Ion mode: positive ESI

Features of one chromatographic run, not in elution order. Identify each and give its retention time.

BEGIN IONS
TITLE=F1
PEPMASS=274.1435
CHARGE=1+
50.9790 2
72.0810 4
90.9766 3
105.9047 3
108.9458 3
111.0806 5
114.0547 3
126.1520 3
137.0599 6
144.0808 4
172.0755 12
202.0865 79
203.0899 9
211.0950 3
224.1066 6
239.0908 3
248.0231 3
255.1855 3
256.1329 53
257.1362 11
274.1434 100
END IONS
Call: Likely formula C16H19NO3 ([M+H]+, ion C16H20NO3+). Class: Quinolines and derivatives. Confidence 0.81. tR 2.4 min.
Assigned peaks: m/z 274.1434 C16H20NO3+ (precursor); m/z 256.1329 C16H18NO2+ (loss of H2O); m/z 224.1066 C15H14NO+ (loss of CH6O2); m/z 202.0865 C12H12NO2+ (loss of C4H8O); m/z 172.0755 C11H10NO+ (loss of C5H10O2); m/z 144.0808 C10H10N+ (loss of C6H10O3); m/z 137.0599 C8H9O2+ (loss of C8H11NO); m/z 114.0547 C5H8NO2+ (loss of C11H12O); m/z 111.0806 C7H11O+ (loss of C9H9NO2); m/z 72.0810 C4H10N+
Chance of each structure: Edulinine, COc1c(CC(O)C(C)(C)O)c(=O)n(C)c2ccccc12 as [M+H-H2O]+ 8%; Orijanone, COc1c(CC(=O)C(C)C)c(=O)n(C)c2ccccc12 as [M+H]+ 7%; COc1c2c(nc3c(C)cccc13)OC(C(C)(C)O)C2 as [M+H]+ (in silico) 4%; COc1c(CC2OC2(C)C)c(=O)n(C)c2ccccc12 as [M+H]+ 4%; other 77%

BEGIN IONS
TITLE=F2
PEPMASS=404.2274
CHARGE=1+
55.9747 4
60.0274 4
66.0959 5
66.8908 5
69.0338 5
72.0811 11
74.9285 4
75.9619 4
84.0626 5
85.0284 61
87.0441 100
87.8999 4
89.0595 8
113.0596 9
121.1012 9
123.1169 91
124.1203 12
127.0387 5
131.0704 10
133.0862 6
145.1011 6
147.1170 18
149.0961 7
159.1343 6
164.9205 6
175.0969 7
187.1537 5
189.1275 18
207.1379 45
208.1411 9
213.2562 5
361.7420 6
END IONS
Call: Likely formula C19H30O8 ([M+NH4]+, ion C19H34NO8+). Class: Prenol lipids. Confidence 0.94. tR 2.3 min.
Assigned peaks: m/z 207.1379 C13H19O2+ (loss of C6H15NO6); m/z 189.1275 C13H17O+; m/z 175.0969 C8H15O4+; m/z 149.0961 C10H13O+; m/z 147.1170 C11H15+; m/z 145.1011 C11H13+; m/z 133.0862 C6H13O3+; m/z 131.0704 C6H11O3+; m/z 127.0387 C6H7O3+; m/z 123.1169 C9H15+; m/z 121.1012 C9H13+; m/z 113.0596 C6H9O2+; m/z 89.0595 C4H9O2+; m/z 87.0441 C4H7O2+; m/z 85.0284 C4H5O2+; m/z 69.0338 C4H5O+
Chance of each structure for C19H30O8 [M+NH4]+: CC(=O)C=C(O)C1=C(C)CC(OC2OC(CO)C(O)C(O)C2O)CC1(C)C 23%; CC(=O)C=CC12OC1(C)CC(OC1OC(CO)C(O)C(O)C1O)CC2(C)C 8%; Sonchuionoside C, CC(=O)C=CC1=C(C)C(O)C(OC2OC(CO)C(O)C(O)C2O)CC1(C)C 6%; Citroside A, CC(=O)C=C=C1C(C)(C)CC(O)CC1(C)OC1OC(CO)C(O)C(O)C1O 4%; other 59%

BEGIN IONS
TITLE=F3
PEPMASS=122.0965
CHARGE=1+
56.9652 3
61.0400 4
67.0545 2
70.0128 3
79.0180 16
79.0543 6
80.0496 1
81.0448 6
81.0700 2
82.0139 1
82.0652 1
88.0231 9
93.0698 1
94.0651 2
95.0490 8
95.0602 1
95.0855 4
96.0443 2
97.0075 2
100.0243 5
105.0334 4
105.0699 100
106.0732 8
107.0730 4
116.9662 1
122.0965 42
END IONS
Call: Composition C8H12N+; not identified further. Class: Benzene and substituted derivatives. Confidence 1.00. tR 0.7 min.
Assigned peaks: m/z 122.0965 C8H12N+ (precursor); m/z 105.0699 C8H9+ (loss of NH3); m/z 95.0855 C7H11+ (loss of HCN); m/z 79.0543 C6H7+ (loss of C2H5N)

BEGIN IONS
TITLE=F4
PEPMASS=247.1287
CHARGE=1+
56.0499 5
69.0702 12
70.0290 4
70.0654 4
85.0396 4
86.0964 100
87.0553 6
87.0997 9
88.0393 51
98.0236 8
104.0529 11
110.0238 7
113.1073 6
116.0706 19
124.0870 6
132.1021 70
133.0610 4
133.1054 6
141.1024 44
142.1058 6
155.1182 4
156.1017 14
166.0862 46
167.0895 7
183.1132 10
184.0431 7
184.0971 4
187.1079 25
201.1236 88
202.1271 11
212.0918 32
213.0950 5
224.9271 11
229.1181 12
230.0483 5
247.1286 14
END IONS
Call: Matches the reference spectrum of aspartylleucine. Formula C10H18N2O5, ion [M+H]+, structure CC(C)CC(NC(=O)C(N)CC(=O)O)C(=O)O. Regioisomers cannot be ruled out by MS2. Compound class: Organic acids and derivatives / Carboxylic acids and derivatives. tR 0.6 min.
Assigned peaks: m/z 247.1286 C10H19N2O5+ (precursor); m/z 229.1181 C10H17N2O4+ (loss of H2O); m/z 212.0918 C10H14NO4+ (loss of H2O + NH3); m/z 201.1236 C9H17N2O3+ (loss of CH2O2); m/z 187.1079 C8H15N2O3+ (loss of C2H4O2); m/z 184.0971 C9H14NO3+ (loss of CH5NO2); m/z 183.1132 C9H15N2O2+ (loss of CH2O2 + H2O); m/z 166.0862 C9H12NO2+ (loss of CH7NO3); m/z 156.1017 C8H14NO2+ (loss of C2H5NO3); m/z 155.1182 C8H15N2O+ (loss of C2H4O4); m/z 141.1024 C7H13N2O+ (loss of C3H6O4); m/z 132.1021 C6H14NO2+ (loss of C4H5NO3); m/z 116.0706 C5H10NO2+ (loss of C5H9NO3); m/z 113.1073 C6H13N2+ (loss of C4H6O5); m/z 110.0238 C5H4NO2+ (loss of C5H15NO3); m/z 98.0236 C4H4NO2+ (loss of C6H15NO3); m/z 88.0393 C3H6NO2+ (loss of C7H13NO3); m/z 87.0553 C3H7N2O+ (loss of C7H12O4); m/z 86.0964 C5H12N+ (loss of C5H7NO5); m/z 85.0396 C3H5N2O+ (loss of C7H14O4); m/z 70.0654 C4H8N+ (loss of C6H11NO5); m/z 70.0290 C3H4NO+ (loss of C7H15NO4); m/z 69.0702 C5H9+ (loss of C5H10N2O5); m/z 56.0499 C3H6N+ (loss of C7H13NO5)

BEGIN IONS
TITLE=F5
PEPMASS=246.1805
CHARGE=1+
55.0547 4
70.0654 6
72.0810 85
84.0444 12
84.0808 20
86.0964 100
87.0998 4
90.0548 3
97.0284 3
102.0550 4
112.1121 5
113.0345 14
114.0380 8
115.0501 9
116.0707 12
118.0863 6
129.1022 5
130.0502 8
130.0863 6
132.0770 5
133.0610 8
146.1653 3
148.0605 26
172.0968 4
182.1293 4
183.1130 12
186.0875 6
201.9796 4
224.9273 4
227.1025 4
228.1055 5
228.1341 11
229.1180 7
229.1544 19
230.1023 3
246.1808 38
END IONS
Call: Likely formula C11H23N3O3 ([M+H]+, ion C11H24N3O3+). Class: Carboxylic acids and derivatives. Confidence 0.92. tR 0.3 min.
Assigned peaks: m/z 246.1808 C11H24N3O3+ (precursor); m/z 229.1544 C11H21N2O3+ (loss of NH3); m/z 183.1130 C9H15N2O2+ (loss of C2H9NO); m/z 133.0610 C4H9N2O3+ (loss of C7H15N); m/z 132.0770 C4H10N3O2+ (loss of C7H14O); m/z 130.0863 C6H12NO2+ (loss of C5H12N2O); m/z 130.0502 C5H8NO3+ (loss of C6H16N2); m/z 129.1022 C6H13N2O+ (loss of C5H11NO2); m/z 118.0863 C5H12NO2+ (loss of C6H12N2O); m/z 116.0707 C5H10NO2+ (loss of C6H14N2O); m/z 115.0501 C4H7N2O2+ (loss of C7H17NO); m/z 113.0345 C4H5N2O2+ (loss of C7H19NO); m/z 112.1121 C7H14N+ (loss of C4H10N2O3); m/z 102.0550 C4H8NO2+ (loss of C7H16N2O); m/z 86.0964 C5H12N+ (loss of C6H12N2O3); m/z 84.0808 C5H10N+ (loss of C6H14N2O3); m/z 84.0444 C4H6NO+ (loss of C7H18N2O2); m/z 72.0810 C4H10N+ (loss of C7H14N2O3); m/z 70.0654 C4H8N+ (loss of C7H16N2O3); m/z 55.0547 C4H7+ (loss of C7H17N3O3)
Chance of each structure for C11H23N3O3 [M+H]+: Lysylvaline, CC(C)C(NC(=O)C(N)CCCCN)C(=O)O 6%; Valyllysine, CC(C)C(N)C(=O)NC(CCCCN)C(=O)O 5%; other 89%

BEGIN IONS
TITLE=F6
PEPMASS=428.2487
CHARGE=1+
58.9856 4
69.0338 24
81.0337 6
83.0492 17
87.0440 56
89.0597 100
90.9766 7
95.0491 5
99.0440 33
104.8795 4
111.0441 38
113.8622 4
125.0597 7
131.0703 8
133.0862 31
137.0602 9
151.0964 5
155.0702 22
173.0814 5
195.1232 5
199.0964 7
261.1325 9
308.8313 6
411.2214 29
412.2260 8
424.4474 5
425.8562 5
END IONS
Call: Likely formula C18H34O10 ([M+NH4]+, ion C18H38NO10+). Confidence 0.96. tR 2.4 min.
Assigned peaks: m/z 411.2214 C18H35O10+ (loss of NH3); m/z 199.0964 C10H15O4+; m/z 195.1232 C8H19O5+; m/z 173.0814 C8H13O4+; m/z 155.0702 C8H11O3+; m/z 151.0964 C6H15O4+; m/z 137.0602 C8H9O2+; m/z 133.0862 C6H13O3+; m/z 131.0703 C6H11O3+; m/z 125.0597 C7H9O2+; m/z 111.0441 C6H7O2+; m/z 99.0440 C5H7O2+; m/z 95.0491 C6H7O+; m/z 89.0597 C4H9O2+; m/z 87.0440 C4H7O2+; m/z 83.0492 C5H7O+; m/z 81.0337 C5H5O+; m/z 69.0338 C4H5O+

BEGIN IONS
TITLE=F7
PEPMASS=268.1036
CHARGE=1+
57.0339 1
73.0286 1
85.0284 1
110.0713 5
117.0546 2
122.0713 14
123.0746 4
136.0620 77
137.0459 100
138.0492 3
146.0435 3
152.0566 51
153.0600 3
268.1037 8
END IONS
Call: Likely formula C10H13N5O4 ([M+H]+, ion C10H14N5O4+). Class: Purine nucleosides. Confidence 0.98. tR 0.4 min.
Assigned peaks: m/z 268.1037 C10H14N5O4+ (precursor); m/z 152.0566 C5H6N5O+ (loss of C5H8O3); m/z 137.0459 C5H5N4O+ (loss of C5H9NO3); m/z 136.0620 C5H6N5+ (loss of C5H8O4); m/z 122.0713 C6H8N3+ (loss of C4H6N2O4); m/z 110.0713 C5H8N3+ (loss of C5H6N2O4)
Chance of each structure for C10H13N5O4 [M+H]+: 2'-Deoxyguanosine, N=c1nc(O)c2ncn(C3CC(O)C(CO)O3)c2[nH]1 14%; other 86%

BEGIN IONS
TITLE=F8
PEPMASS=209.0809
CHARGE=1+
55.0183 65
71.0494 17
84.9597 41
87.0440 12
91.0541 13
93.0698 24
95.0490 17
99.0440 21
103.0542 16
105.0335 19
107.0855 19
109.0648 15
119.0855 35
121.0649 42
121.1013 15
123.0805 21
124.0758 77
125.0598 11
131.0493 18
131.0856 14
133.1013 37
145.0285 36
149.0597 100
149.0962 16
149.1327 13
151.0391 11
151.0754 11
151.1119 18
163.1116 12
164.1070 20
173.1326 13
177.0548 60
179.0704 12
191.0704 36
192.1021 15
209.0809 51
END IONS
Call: Sinapaldehyde, COc1cc(C=CC=O)cc(OC)c1O or a close isomer (C11H12O4, [M+H]+). Confidence 0.91. tR 3.0 min.
Assigned peaks: m/z 209.0809 C11H13O4+ (precursor); m/z 191.0704 C11H11O3+ (loss of H2O); m/z 179.0704 C10H11O3+ (loss of CH2O); m/z 177.0548 C10H9O3+ (loss of CH4O); m/z 151.0754 C9H11O2+ (loss of C2H2O2); m/z 151.0391 C8H7O3+ (loss of C3H6O); m/z 149.0597 C9H9O2+ (loss of C2H4O2); m/z 145.0285 C9H5O2+ (loss of C2H8O2); m/z 131.0856 C10H11+ (loss of CH2O4); m/z 131.0493 C9H7O+ (loss of C2H6O3); m/z 125.0598 C7H9O2+ (loss of C4H4O2); m/z 123.0805 C8H11O+ (loss of C3H2O3); m/z 121.1013 C9H13+ (loss of C2O4); m/z 121.0649 C8H9O+ (loss of C3H4O3); m/z 119.0855 C9H11+ (loss of C2H2O4); m/z 109.0648 C7H9O+ (loss of C4H4O3); m/z 107.0855 C8H11+ (loss of C3H2O4); m/z 105.0335 C7H5O+ (loss of C4H8O3); m/z 103.0542 C8H7+ (loss of C3H6O4); m/z 99.0440 C5H7O2+ (loss of C6H6O2); m/z 95.0490 C6H7O+ (loss of C5H6O3); m/z 93.0698 C7H9+ (loss of C4H4O4); m/z 91.0541 C7H7+ (loss of C4H6O4); m/z 87.0440 C4H7O2+ (loss of C7H6O2); m/z 71.0494 C4H7O+ (loss of C7H6O3); m/z 55.0183 C3H3O+ (loss of C8H10O3)
Chance of each structure for C11H12O4 [M+H]+: Sinapaldehyde, COc1cc(C=CC=O)cc(OC)c1O 36%; other 64%

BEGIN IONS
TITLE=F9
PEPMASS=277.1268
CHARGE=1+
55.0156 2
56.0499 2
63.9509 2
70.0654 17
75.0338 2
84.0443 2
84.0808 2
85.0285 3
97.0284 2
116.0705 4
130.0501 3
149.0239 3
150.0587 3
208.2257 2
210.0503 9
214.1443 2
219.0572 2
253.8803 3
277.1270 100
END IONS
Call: Composition C11H18N4NaO3+; not identified further. This ion alone may not settle the call. Confidence 0.94. tR 0.5 min.
Assigned peaks: m/z 277.1270 C11H18N4NaO3+ (precursor); m/z 149.0239 C8H5O3+ (loss of C3H13N4Na); m/z 130.0501 C5H8NO3+ (loss of C6H10N3Na); m/z 116.0705 C5H10NO2+ (loss of C6H8N3NaO); m/z 97.0284 C5H5O2+ (loss of C6H13N4NaO); m/z 85.0285 C4H5O2+ (loss of C7H13N4NaO); m/z 84.0808 C5H10N+ (loss of C6H8N3NaO3); m/z 84.0443 C4H6NO+ (loss of C7H12N3NaO2); m/z 70.0654 C4H8N+; m/z 56.0499 C3H6N+; m/z 55.0156 CH4NaO+

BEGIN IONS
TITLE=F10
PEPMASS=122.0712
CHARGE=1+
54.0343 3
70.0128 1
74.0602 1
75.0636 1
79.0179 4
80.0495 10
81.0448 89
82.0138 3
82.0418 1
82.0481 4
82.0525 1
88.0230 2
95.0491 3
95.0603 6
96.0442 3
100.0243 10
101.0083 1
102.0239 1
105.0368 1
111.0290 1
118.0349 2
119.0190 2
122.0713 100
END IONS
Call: Composition C6H8N3+; not identified further. Confidence 1.00. tR 0.3 min.
Assigned peaks: m/z 122.0713 C6H8N3+ (precursor); m/z 95.0603 C5H7N2+ (loss of HCN); m/z 81.0448 C4H5N2+ (loss of C2H3N); m/z 80.0495 C5H6N+ (loss of CH2N2)

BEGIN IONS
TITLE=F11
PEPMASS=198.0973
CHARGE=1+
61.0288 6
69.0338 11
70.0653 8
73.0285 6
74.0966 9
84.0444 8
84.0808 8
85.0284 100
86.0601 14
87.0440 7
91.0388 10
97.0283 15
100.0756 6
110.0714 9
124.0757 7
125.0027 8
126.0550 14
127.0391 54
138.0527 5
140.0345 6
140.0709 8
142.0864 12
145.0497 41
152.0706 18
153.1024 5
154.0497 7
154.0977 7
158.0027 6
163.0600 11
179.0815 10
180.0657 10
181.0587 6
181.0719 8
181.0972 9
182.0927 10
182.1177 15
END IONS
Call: Composition C6H16NO6+; not identified further. Confidence 0.92. tR 0.3 min.
Assigned peaks: m/z 163.0600 C6H11O5+ (loss of H2O + NH3); m/z 145.0497 C6H9O4+ (loss of 2 H2O + NH3); m/z 127.0391 C6H7O3+ (loss of H9NO3); m/z 126.0550 C6H8NO2+ (loss of H8O4); m/z 100.0756 C5H10NO+ (loss of CH6O5); m/z 97.0283 C5H5O2+ (loss of CH11NO4); m/z 91.0388 C3H7O3+ (loss of C3H9NO3); m/z 87.0440 C4H7O2+ (loss of C2H9NO4); m/z 86.0601 C4H8NO+ (loss of C2H8O5); m/z 85.0284 C4H5O2+ (loss of C2H11NO4); m/z 84.0808 C5H10N+ (loss of CH6O6); m/z 84.0444 C4H6NO+ (loss of C2H10O5); m/z 74.0966 C4H12N+ (loss of C2H4O6); m/z 73.0285 C3H5O2+ (loss of C3H11NO4); m/z 70.0653 C4H8N+ (loss of C2H8O6); m/z 69.0338 C4H5O+ (loss of C2H11NO5); m/z 61.0288 C2H5O2+ (loss of C4H11NO4)

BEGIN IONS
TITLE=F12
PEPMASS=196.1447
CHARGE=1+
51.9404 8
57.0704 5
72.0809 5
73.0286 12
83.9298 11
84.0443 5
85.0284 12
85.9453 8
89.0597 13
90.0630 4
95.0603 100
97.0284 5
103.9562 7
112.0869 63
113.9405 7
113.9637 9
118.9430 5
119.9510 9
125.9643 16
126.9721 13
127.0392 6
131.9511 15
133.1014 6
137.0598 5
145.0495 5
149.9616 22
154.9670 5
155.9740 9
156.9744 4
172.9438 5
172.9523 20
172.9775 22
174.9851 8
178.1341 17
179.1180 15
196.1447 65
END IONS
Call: Likely formula C10H17N3O ([M+H]+, ion C10H18N3O+). Class: Fatty Acyls. Confidence 0.95. tR 0.7 min.
Assigned peaks: m/z 196.1447 C10H18N3O+ (precursor); m/z 179.1180 C10H15N2O+ (loss of NH3); m/z 178.1341 C10H16N3+ (loss of H2O); m/z 112.0869 C5H10N3+ (loss of C5H8O); m/z 95.0603 C5H7N2+ (loss of C5H11NO); m/z 84.0443 C4H6NO+ (loss of C6H12N2); m/z 72.0809 C4H10N+ (loss of C6H8N2O); m/z 57.0704 C4H9+ (loss of C6H9N3O)

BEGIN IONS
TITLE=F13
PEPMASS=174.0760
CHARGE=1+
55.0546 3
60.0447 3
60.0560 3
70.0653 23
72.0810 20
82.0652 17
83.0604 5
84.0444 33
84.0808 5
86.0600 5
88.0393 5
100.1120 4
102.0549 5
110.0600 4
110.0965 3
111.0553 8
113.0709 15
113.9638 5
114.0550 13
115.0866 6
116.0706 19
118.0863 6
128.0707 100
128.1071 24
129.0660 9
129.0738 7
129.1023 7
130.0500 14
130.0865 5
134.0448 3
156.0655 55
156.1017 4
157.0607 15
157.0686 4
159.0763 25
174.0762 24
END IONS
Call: Likely formula C7H11NO4 ([M+H]+, ion C7H12NO4+). Confidence 0.90. tR 0.3 min.
Assigned peaks: m/z 174.0762 C7H12NO4+ (precursor); m/z 156.0655 C7H10NO3+ (loss of H2O); m/z 130.0865 C6H12NO2+ (loss of CO2); m/z 130.0500 C5H8NO3+ (loss of C2H4O); m/z 128.0707 C6H10NO2+ (loss of CH2O2); m/z 118.0863 C5H12NO2+ (loss of C2O2); m/z 116.0706 C5H10NO2+ (loss of C2H2O2); m/z 114.0550 C5H8NO2+ (loss of C2H4O2); m/z 102.0549 C4H8NO2+ (loss of C3H4O2); m/z 88.0393 C3H6NO2+ (loss of C4H6O2); m/z 86.0600 C4H8NO+ (loss of C3H4O3); m/z 84.0808 C5H10N+ (loss of C2H2O4); m/z 84.0444 C4H6NO+ (loss of C3H6O3); m/z 82.0652 C5H8N+ (loss of C2H4O4); m/z 72.0810 C4H10N+ (loss of C3H2O4); m/z 70.0653 C4H8N+ (loss of C3H4O4)

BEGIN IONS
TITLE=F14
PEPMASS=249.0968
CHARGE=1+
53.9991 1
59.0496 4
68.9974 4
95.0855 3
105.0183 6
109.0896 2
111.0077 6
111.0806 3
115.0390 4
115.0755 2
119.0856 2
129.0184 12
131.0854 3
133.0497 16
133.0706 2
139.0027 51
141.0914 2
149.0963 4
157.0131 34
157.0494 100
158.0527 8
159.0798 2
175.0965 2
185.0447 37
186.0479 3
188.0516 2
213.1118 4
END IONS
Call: Likely formula C10H16O7 ([M+H]+, ion C10H17O7+). Class: Carboxylic acids and derivatives. Confidence 0.99. tR 2.7 min.
Assigned peaks: m/z 185.0447 C8H9O5+ (loss of C2H8O2); m/z 157.0494 C7H9O4+ (loss of C3H8O3); m/z 133.0497 C5H9O4+ (loss of C5H8O3); m/z 129.0184 C5H5O4+ (loss of C5H12O3); m/z 115.0390 C5H7O3+ (loss of C5H10O4); m/z 111.0077 C5H3O3+ (loss of C5H14O4); m/z 105.0183 C3H5O4+ (loss of C7H12O3); m/z 59.0496 C3H7O+ (loss of C7H10O6)
Chance of each structure for C10H16O7 [M+H]+: 5-ethoxy-3-ethoxycarbonyl-3-hydroxy-5-oxopentanoic acid, CCOC(=O)CC(O)(CC(=O)O)C(=O)OCC 30%; CCOC(=O)CC(O)(CC(=O)OCC)C(=O)O 29%; 2-ethoxy-2-(2-ethoxy-2-oxoethyl)butanedioic acid, CCOC(=O)CC(CC(=O)O)(OCC)C(=O)O 5%; other 36%

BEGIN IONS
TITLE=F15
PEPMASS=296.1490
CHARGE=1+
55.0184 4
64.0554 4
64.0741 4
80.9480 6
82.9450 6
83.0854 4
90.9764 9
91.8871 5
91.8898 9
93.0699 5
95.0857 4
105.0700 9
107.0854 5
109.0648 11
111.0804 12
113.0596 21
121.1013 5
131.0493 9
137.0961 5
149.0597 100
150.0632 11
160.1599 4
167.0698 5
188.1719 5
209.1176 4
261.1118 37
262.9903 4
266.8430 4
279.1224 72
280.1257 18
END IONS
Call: Likely formula C15H18O5 ([M+NH4]+, ion C15H22NO5+). Confidence 0.95. tR 3.5 min.
Assigned peaks: m/z 279.1224 C15H19O5+ (loss of NH3); m/z 261.1118 C15H17O4+ (loss of H2O + NH3); m/z 209.1176 C12H17O3+ (loss of C3H5NO2); m/z 167.0698 C9H11O3+ (loss of C6H11NO2); m/z 149.0597 C9H9O2+ (loss of C6H13NO3); m/z 137.0961 C9H13O+ (loss of C6H9NO4); m/z 131.0493 C9H7O+ (loss of C6H15NO4); m/z 121.1013 C9H13+ (loss of C6H9NO5); m/z 113.0596 C6H9O2+ (loss of C9H13NO3); m/z 111.0804 C7H11O+ (loss of C8H11NO4); m/z 109.0648 C7H9O+ (loss of C8H13NO4); m/z 107.0854 C8H11+ (loss of C7H11NO5); m/z 105.0700 C8H9+ (loss of C7H13NO5); m/z 95.0857 C7H11+; m/z 93.0699 C7H9+
Chance of each structure for C15H18O5 [M+NH4]+: CC(CC(=O)CC(C)c1ccc(C(=O)O)cc1)C(=O)O (in silico) 12%; other 88%

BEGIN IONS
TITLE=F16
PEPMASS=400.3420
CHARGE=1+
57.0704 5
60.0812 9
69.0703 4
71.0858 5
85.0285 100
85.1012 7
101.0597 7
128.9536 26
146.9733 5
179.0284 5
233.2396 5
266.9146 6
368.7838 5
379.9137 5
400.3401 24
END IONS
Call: Composition C23H46NO4+; not identified further. Class: Fatty Acyls. Confidence 1.00. tR 5.4 min.
Assigned peaks: m/z 400.3401 C23H46NO4+ (precursor); m/z 101.0597 C5H9O2+; m/z 85.1012 C6H13+; m/z 85.0285 C4H5O2+; m/z 71.0858 C5H11+; m/z 69.0703 C5H9+; m/z 60.0812 C3H10N+; m/z 57.0704 C4H9+

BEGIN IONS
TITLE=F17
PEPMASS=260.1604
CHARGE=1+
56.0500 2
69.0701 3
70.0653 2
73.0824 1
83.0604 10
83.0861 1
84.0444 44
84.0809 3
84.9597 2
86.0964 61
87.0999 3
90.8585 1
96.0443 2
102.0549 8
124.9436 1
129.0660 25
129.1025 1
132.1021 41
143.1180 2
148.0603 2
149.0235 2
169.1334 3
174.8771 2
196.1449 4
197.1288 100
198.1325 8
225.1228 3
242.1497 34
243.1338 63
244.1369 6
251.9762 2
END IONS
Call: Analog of gamma-Glutamylleucine (CC(C)CC(NC(=O)CCC(N)C(=O)O)C(=O)O); mass difference -0.9840, +HN -O. Likely C11H21N3O4, observed as [M+H]+. Suggests O replaced by NH (such as acid to amide). The scaffold is a hypothesis. tR 0.6 min.
Assigned peaks: m/z 243.1338 C11H19N2O4+ (loss of NH3); m/z 242.1497 C11H20N3O3+ (loss of H2O); m/z 197.1288 C10H17N2O2+ (loss of CH5NO2); m/z 169.1334 C9H17N2O+ (loss of C2H5NO3); m/z 132.1021 C6H14NO2+ (loss of C5H8N2O2); m/z 129.0660 C5H9N2O2+ (loss of C6H13NO2); m/z 102.0549 C4H8NO2+ (loss of C7H14N2O2); m/z 86.0964 C5H12N+ (loss of C6H10N2O4); m/z 84.0444 C4H6NO+ (loss of C7H16N2O3); m/z 83.0604 C4H7N2+ (loss of C7H15NO4); m/z 56.0500 C3H6N+

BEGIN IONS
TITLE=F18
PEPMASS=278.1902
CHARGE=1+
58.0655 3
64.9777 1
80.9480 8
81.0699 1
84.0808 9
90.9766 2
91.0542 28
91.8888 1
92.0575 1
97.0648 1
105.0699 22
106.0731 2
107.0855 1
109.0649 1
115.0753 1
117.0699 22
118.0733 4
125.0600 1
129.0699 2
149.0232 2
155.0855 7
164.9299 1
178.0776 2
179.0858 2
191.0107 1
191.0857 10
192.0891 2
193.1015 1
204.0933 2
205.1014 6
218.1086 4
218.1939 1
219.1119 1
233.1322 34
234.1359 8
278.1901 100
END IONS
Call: Composition C20H24N+; not identified further. Class: Dibenzocycloheptenes. Confidence 1.00. tR 3.8 min.
Assigned peaks: m/z 278.1901 C20H24N+ (precursor); m/z 233.1322 C18H17+ (loss of C2H7N); m/z 218.1086 C17H14+•; m/z 205.1014 C16H13+ (loss of C4H11N); m/z 191.0857 C15H11+ (loss of C5H13N); m/z 179.0858 C14H11+ (loss of C6H13N); m/z 155.0855 C12H11+ (loss of C8H13N); m/z 129.0699 C10H9+ (loss of C10H15N); m/z 117.0699 C9H9+ (loss of C11H15N); m/z 105.0699 C8H9+ (loss of C12H15N); m/z 91.0542 C7H7+ (loss of C13H17N); m/z 84.0808 C5H10N+ (loss of C15H14); m/z 58.0655 C3H8N+
